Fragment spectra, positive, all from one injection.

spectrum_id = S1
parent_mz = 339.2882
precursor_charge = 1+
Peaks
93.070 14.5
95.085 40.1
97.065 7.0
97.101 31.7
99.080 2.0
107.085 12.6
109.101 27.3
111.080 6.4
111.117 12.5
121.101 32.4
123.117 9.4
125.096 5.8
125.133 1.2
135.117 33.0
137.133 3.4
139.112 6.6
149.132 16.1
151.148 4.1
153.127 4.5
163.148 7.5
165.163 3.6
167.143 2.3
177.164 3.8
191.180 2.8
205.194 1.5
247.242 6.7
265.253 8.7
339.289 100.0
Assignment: Ion formula C21H39O3+; adduct and structure open. Confidence 1.00. Retention time: 63.4 min.
Assigned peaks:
  339.289 precursor
  265.253 C18H33O+ (C3H6O2 lost)
  247.242 C18H31+ (C3H8O3 lost)
  191.180 C14H23+
  177.164 C13H21+
  167.143 C11H19O+
  165.163 C12H21+
  163.148 C12H19+
  153.127 C10H17O+
  151.148 C11H19+
  149.132 C11H17+
  139.112 C9H15O+
  137.133 C10H17+
  135.117 C10H15+
  125.096 C8H13O+
  123.117 C9H15+
  121.101 C9H13+
  111.117 C8H15+
  111.080 C7H11O+
  109.101 C8H13+
  107.085 C8H11+
  99.080 C6H11O+
  97.101 C7H13+
  97.065 C6H9O+
  95.085 C7H11+
  93.070 C7H9+

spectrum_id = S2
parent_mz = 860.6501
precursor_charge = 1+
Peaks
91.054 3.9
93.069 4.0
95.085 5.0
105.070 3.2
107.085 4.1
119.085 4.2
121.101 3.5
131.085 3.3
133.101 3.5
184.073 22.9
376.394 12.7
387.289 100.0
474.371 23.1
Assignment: Ion formula C51H91NO7P+; adduct and structure open. Likely class: Glycerophospholipids. Confidence 0.93. Retention time: 63.7 min.
Assigned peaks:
  474.371 C26H53NO4P+
  387.289 C25H39O3+
  376.394 C26H50N+
  184.073 C5H15NO4P+
  119.085 C9H11+
  107.085 C8H11+
  95.085 C7H11+
  93.069 C7H9+

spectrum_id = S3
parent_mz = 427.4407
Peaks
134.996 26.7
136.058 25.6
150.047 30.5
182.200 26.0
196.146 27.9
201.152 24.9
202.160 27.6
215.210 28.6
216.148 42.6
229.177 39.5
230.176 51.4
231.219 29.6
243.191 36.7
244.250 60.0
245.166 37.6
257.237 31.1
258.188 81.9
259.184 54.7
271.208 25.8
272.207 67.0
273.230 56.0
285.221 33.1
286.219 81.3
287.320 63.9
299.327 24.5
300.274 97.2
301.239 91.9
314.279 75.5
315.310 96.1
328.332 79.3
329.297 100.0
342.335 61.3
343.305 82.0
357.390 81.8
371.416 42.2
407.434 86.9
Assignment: Unknown. Retention time: 63.8 min.

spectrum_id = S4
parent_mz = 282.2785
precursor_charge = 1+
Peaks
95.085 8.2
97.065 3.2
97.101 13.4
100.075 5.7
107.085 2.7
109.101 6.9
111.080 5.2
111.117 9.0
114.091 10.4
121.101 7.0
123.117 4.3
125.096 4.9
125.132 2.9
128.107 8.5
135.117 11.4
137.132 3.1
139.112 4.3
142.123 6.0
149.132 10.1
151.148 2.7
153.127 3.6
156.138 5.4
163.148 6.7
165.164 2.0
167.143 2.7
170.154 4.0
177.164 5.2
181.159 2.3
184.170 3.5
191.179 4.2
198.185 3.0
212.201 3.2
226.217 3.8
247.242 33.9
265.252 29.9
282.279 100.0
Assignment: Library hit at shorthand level: FA 18:1 amide | C18H35NO | [M+H]+. Class: fatty acid amide. Retention time: 63.9 min.
Assigned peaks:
  282.279 precursor
  265.252 C18H33O+ (NH3 lost)
  247.242 C18H31+ (H2O + NH3 lost)
  226.217 C14H28NO+ (C4H8 lost)
  212.201 C13H26NO+ (C5H10 lost)
  198.185 C12H24NO+ (C6H12 lost)
  184.170 C11H22NO+ (C7H14 lost)
  181.159 C12H21O+
  170.154 C10H20NO+
  167.143 C11H19O+
  165.164 C12H21+
  156.138 C9H18NO+
  153.127 C10H17O+
  151.148 C11H19+
  149.132 C11H17+
  142.123 C8H16NO+
  139.112 C9H15O+
  137.132 C10H17+
  135.117 C10H15+
  128.107 C7H14NO+
  125.132 C9H17+
  125.096 C8H13O+
  123.117 C9H15+
  121.101 C9H13+
  114.091 C6H12NO+
  111.117 C8H15+
  111.080 C7H11O+
  109.101 C8H13+
  107.085 C8H11+
  100.075 C5H10NO+
  97.101 C7H13+
  97.065 C6H9O+
  95.085 C7H11+

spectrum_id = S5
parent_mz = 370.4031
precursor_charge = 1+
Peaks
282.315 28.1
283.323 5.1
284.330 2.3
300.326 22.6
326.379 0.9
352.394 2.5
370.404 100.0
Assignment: Ion formula C24H52NO+; adduct and structure open. Likely class: Organonitrogen compounds. Confidence 0.99. Retention time: 64.0 min.
Assigned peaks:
  370.404 precursor
  352.394 C24H50N+ (H2O lost)
  300.326 C19H42NO+ (C5H10 lost)
  284.330 C19H42N+ (C5H10O lost)
  282.315 C19H40N+ (C5H12O lost)

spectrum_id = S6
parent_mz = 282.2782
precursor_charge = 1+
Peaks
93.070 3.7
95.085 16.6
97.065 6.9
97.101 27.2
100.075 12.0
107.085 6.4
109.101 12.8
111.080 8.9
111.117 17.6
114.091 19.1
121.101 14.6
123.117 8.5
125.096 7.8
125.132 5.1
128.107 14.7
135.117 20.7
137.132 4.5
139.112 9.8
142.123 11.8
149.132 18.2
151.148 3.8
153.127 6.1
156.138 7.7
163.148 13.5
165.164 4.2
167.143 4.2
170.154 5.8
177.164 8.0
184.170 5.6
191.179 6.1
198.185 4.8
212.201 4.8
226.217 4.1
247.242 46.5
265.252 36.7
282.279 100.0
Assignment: [M+H]+ of FA 18:1 amide, C18H35NO; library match, given at the level the spectrum supports. Class: fatty acid amide. Retention time: 65.0 min.
Assigned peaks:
  282.279 precursor
  265.252 C18H33O+ (NH3 lost)
  247.242 C18H31+ (H2O + NH3 lost)
  226.217 C14H28NO+ (C4H8 lost)
  212.201 C13H26NO+ (C5H10 lost)
  198.185 C12H24NO+ (C6H12 lost)
  184.170 C11H22NO+ (C7H14 lost)
  170.154 C10H20NO+
  167.143 C11H19O+
  165.164 C12H21+
  156.138 C9H18NO+
  153.127 C10H17O+
  151.148 C11H19+
  149.132 C11H17+
  142.123 C8H16NO+
  139.112 C9H15O+
  137.132 C10H17+
  135.117 C10H15+
  128.107 C7H14NO+
  125.132 C9H17+
  125.096 C8H13O+
  123.117 C9H15+
  121.101 C9H13+
  114.091 C6H12NO+
  111.117 C8H15+
  111.080 C7H11O+
  109.101 C8H13+
  107.085 C8H11+
  100.075 C5H10NO+
  97.101 C7H13+
  97.065 C6H9O+
  95.085 C7H11+
  93.070 C7H9+

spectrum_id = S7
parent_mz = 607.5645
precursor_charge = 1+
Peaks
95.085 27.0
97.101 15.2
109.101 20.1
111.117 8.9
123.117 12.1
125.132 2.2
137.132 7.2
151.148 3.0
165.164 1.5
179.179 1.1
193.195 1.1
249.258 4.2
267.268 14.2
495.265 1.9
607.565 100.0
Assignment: Ion formula C39H75O4+; adduct and structure open. Likely class: Glycerolipids. Confidence 1.00. Retention time: 65.1 min.
Assigned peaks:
  607.565 precursor
  267.268 C18H35O+
  249.258 C18H33+
  179.179 C13H23+
  165.164 C12H21+
  151.148 C11H19+
  137.132 C10H17+
  125.132 C9H17+
  123.117 C9H15+
  111.117 C8H15+
  109.101 C8H13+
  97.101 C7H13+
  95.085 C7H11+

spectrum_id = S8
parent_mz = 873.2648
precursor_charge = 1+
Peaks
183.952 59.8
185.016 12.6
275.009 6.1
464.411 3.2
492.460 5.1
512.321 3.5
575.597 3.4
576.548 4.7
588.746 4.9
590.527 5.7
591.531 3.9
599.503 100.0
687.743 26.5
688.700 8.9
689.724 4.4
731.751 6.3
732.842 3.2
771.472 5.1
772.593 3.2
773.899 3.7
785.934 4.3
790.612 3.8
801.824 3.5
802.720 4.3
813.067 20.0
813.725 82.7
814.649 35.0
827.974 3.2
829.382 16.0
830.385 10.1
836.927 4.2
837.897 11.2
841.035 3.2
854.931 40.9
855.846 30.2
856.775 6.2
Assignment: Unknown. Retention time: 65.2 min.

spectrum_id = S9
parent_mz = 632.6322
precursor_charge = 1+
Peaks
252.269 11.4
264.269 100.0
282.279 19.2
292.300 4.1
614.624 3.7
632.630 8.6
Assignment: Level 3: Cer 18:1;O2/24:0 | C42H83NO3 | [M+H-H2O]+. Retention time: 65.5 min.
Assigned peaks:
  632.630 precursor
  292.300 C20H38N+
  282.279 C18H36NO+
  264.269 C18H34N+
  252.269 C17H34N+

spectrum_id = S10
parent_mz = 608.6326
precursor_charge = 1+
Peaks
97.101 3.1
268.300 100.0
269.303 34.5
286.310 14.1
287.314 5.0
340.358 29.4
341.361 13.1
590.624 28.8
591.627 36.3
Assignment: Likely formula C40H81NO2 ([M+H]+, ion C40H82NO2+). Confidence 0.98. Retention time: 65.5 min.
Possible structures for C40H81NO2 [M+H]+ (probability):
  N-[(2S,3R)-3-hydroxyoctadecan-2-yl]docosanamide, CCCCCCCCCCCCCCCCCCCCCC(=O)NC(C)C(O)CCCCCCCCCCCCCCC: 0.22
  CCCCCCCCCCCCCCCCCCCCCC(=O)NC(CO)CCCCCCCCCCCCCCCC (in silico): 0.03
  something else: 0.75
Assigned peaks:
  590.624 C40H80NO+ (H2O lost)
  340.358 C22H46NO+
  286.310 C18H40NO+
  268.300 C18H38N+

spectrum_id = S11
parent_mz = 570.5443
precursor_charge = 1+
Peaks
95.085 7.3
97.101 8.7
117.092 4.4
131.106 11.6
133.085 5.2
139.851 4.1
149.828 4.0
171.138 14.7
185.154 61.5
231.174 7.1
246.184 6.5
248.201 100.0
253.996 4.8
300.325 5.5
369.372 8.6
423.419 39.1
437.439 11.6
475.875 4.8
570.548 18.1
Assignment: Best ion formula, uncertain: C35H72NO4+. Confidence 0.66. Retention time: 66.0 min.
Assigned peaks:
  570.548 precursor
  423.419 C28H55O2+
  369.372 C24H49O2+
  248.201 C16H26NO+
  231.174 C16H23O+
  185.154 C11H21O2+
  171.138 C10H19O2+
  131.106 C7H15O2+
  117.092 C6H13O2+
  97.101 C7H13+
  95.085 C7H11+

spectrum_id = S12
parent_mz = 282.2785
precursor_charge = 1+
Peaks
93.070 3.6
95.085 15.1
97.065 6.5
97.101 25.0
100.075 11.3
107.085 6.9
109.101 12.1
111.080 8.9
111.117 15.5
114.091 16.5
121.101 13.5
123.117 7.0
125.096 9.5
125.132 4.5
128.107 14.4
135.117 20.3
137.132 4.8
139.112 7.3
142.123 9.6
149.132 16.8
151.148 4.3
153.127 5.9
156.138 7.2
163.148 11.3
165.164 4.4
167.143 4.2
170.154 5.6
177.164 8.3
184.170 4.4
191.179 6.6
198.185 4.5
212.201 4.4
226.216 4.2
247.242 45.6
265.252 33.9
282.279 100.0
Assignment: [M+H]+ of FA 18:1 amide, C18H35NO; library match, given at the level the spectrum supports. Retention time: 66.1 min.
Assigned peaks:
  282.279 precursor
  265.252 C18H33O+ (NH3 lost)
  247.242 C18H31+ (H2O + NH3 lost)
  226.216 C14H28NO+ (C4H8 lost)
  212.201 C13H26NO+ (C5H10 lost)
  198.185 C12H24NO+ (C6H12 lost)
  184.170 C11H22NO+ (C7H14 lost)
  170.154 C10H20NO+
  167.143 C11H19O+
  165.164 C12H21+
  156.138 C9H18NO+
  153.127 C10H17O+
  151.148 C11H19+
  149.132 C11H17+
  142.123 C8H16NO+
  139.112 C9H15O+
  137.132 C10H17+
  135.117 C10H15+
  128.107 C7H14NO+
  125.132 C9H17+
  125.096 C8H13O+
  123.117 C9H15+
  121.101 C9H13+
  114.091 C6H12NO+
  111.117 C8H15+
  111.080 C7H11O+
  109.101 C8H13+
  107.085 C8H11+
  100.075 C5H10NO+
  97.101 C7H13+
  97.065 C6H9O+
  95.085 C7H11+
  93.070 C7H9+

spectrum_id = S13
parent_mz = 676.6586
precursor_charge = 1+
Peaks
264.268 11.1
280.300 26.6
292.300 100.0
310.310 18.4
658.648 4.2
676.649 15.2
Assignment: Likely formula C44H85NO3 ([M+H]+, ion C44H86NO3+). Likely class: Sphingolipids. Confidence 0.99. Retention time: 66.2 min.
Assigned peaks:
  658.648 C44H84NO2+ (H2O lost)
  310.310 C20H40NO+
  292.300 C20H38N+
  280.300 C19H38N+
  264.268 C18H34N+

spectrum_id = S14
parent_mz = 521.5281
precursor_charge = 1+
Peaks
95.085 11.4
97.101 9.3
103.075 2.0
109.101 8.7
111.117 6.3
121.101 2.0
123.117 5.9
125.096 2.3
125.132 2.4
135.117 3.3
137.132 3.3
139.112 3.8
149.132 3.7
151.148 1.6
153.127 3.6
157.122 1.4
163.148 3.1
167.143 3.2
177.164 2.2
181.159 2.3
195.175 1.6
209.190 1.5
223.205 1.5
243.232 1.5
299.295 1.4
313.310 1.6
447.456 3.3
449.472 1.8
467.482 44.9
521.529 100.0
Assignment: Best ion formula, uncertain: C35H69O2+. This ion alone may not settle the call. Confidence 0.80. Retention time: 66.6 min.
Assigned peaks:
  521.529 precursor
  467.482 C31H63O2+ (C4H6 lost)
  447.456 C31H59O+ (C4H10O lost)
  181.159 C12H21O+
  177.164 C13H21+
  167.143 C11H19O+
  163.148 C12H19+
  153.127 C10H17O+
  149.132 C11H17+
  139.112 C9H15O+
  137.132 C10H17+
  135.117 C10H15+
  125.132 C9H17+
  125.096 C8H13O+
  123.117 C9H15+
  121.101 C9H13+
  111.117 C8H15+
  109.101 C8H13+
  103.075 C5H11O2+
  97.101 C7H13+
  95.085 C7H11+

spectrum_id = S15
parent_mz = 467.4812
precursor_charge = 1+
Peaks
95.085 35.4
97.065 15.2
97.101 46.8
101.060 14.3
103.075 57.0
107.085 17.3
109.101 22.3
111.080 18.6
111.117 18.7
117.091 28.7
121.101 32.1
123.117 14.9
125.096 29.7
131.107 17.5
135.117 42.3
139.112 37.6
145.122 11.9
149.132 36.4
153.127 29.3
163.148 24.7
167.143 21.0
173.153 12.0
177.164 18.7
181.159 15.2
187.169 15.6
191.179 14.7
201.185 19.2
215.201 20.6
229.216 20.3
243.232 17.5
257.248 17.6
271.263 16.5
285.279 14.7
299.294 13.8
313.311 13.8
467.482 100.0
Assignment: Best ion formula, uncertain: C31H63O2+. Likely class: Fatty Acyls. Confidence 0.76. Retention time: 66.6 min.
Assigned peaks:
  467.482 precursor
  313.311 C20H41O2+
  299.294 C19H39O2+
  285.279 C18H37O2+
  271.263 C17H35O2+
  257.248 C16H33O2+
  243.232 C15H31O2+
  229.216 C14H29O2+
  215.201 C13H27O2+
  201.185 C12H25O2+
  191.179 C14H23+
  187.169 C11H23O2+
  181.159 C12H21O+
  177.164 C13H21+
  173.153 C10H21O2+
  167.143 C11H19O+
  163.148 C12H19+
  153.127 C10H17O+
  149.132 C11H17+
  145.122 C8H17O2+
  139.112 C9H15O+
  135.117 C10H15+
  131.107 C7H15O2+
  125.096 C8H13O+
  123.117 C9H15+
  121.101 C9H13+
  117.091 C6H13O2+
  111.117 C8H15+
  111.080 C7H11O+
  109.101 C8H13+
  107.085 C8H11+
  103.075 C5H11O2+
  101.060 C5H9O2+
  97.101 C7H13+
  97.065 C6H9O+
  95.085 C7H11+

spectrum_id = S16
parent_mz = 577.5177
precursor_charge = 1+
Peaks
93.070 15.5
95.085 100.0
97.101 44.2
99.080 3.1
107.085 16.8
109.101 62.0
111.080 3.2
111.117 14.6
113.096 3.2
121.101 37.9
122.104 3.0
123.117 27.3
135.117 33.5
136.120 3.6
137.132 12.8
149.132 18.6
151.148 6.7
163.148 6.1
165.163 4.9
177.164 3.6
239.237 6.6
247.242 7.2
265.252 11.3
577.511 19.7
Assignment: Ion formula C37H69O4+; adduct and structure open. Likely class: Glycerolipids. Confidence 1.00. Retention time: 67.1 min.
Assigned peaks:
  265.252 C18H33O+
  247.242 C18H31+
  239.237 C16H31O+
  165.163 C12H21+
  163.148 C12H19+
  151.148 C11H19+
  149.132 C11H17+
  137.132 C10H17+
  135.117 C10H15+
  123.117 C9H15+
  121.101 C9H13+
  111.117 C8H15+
  109.101 C8H13+
  107.085 C8H11+
  97.101 C7H13+
  95.085 C7H11+
  93.070 C7H9+

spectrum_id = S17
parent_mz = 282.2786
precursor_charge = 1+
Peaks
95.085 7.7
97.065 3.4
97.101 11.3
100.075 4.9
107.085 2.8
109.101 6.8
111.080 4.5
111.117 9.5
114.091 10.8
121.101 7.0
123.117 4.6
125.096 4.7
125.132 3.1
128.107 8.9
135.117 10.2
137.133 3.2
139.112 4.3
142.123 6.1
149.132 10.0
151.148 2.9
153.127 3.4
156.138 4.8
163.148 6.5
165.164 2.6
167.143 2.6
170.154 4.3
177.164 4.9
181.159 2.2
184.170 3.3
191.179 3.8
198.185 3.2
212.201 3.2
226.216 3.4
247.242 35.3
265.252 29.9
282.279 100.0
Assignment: C18H35NO, seen as [M+H]+: FA 18:1 amide. Compound class: fatty acid amide. Retention time: 67.1 min.
Assigned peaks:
  282.279 precursor
  265.252 C18H33O+ (NH3 lost)
  247.242 C18H31+ (H2O + NH3 lost)
  226.216 C14H28NO+ (C4H8 lost)
  212.201 C13H26NO+ (C5H10 lost)
  198.185 C12H24NO+ (C6H12 lost)
  184.170 C11H22NO+ (C7H14 lost)
  181.159 C12H21O+
  170.154 C10H20NO+
  167.143 C11H19O+
  165.164 C12H21+
  156.138 C9H18NO+
  153.127 C10H17O+
  151.148 C11H19+
  149.132 C11H17+
  142.123 C8H16NO+
  139.112 C9H15O+
  137.133 C10H17+
  135.117 C10H15+
  128.107 C7H14NO+
  125.132 C9H17+
  125.096 C8H13O+
  123.117 C9H15+
  121.101 C9H13+
  114.091 C6H12NO+
  111.117 C8H15+
  111.080 C7H11O+
  109.101 C8H13+
  107.085 C8H11+
  100.075 C5H10NO+
  97.101 C7H13+
  97.065 C6H9O+
  95.085 C7H11+

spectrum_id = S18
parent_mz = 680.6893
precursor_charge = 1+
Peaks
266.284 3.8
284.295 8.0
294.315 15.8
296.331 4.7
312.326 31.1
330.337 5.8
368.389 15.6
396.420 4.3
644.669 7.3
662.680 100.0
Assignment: Tentative: Cer 44:0;O2 (C44H89NO3, [M+H]+). Sum composition; the individual chains are not resolved. (ceramide). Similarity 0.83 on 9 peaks. Retention time: 67.5 min.
Assigned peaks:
  662.680 C44H88NO2+ (H2O lost)
  644.669 C44H86NO+ (2 H2O lost)
  368.389 C24H50NO+
  330.337 C20H44NO2+
  312.326 C20H42NO+
  294.315 C20H40N+
  284.295 C18H38NO+

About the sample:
Organism: Homo sapiens
MS platform: LTQ Orbitrap Velos
Preparation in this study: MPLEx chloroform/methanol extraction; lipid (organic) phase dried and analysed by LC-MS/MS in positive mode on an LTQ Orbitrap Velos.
Sample: time: 7 hours; treatment: MERS-CoV delta35 mutant infection; material: Calu-3 2B4 cells; method: lipidomics, positive mode
Project: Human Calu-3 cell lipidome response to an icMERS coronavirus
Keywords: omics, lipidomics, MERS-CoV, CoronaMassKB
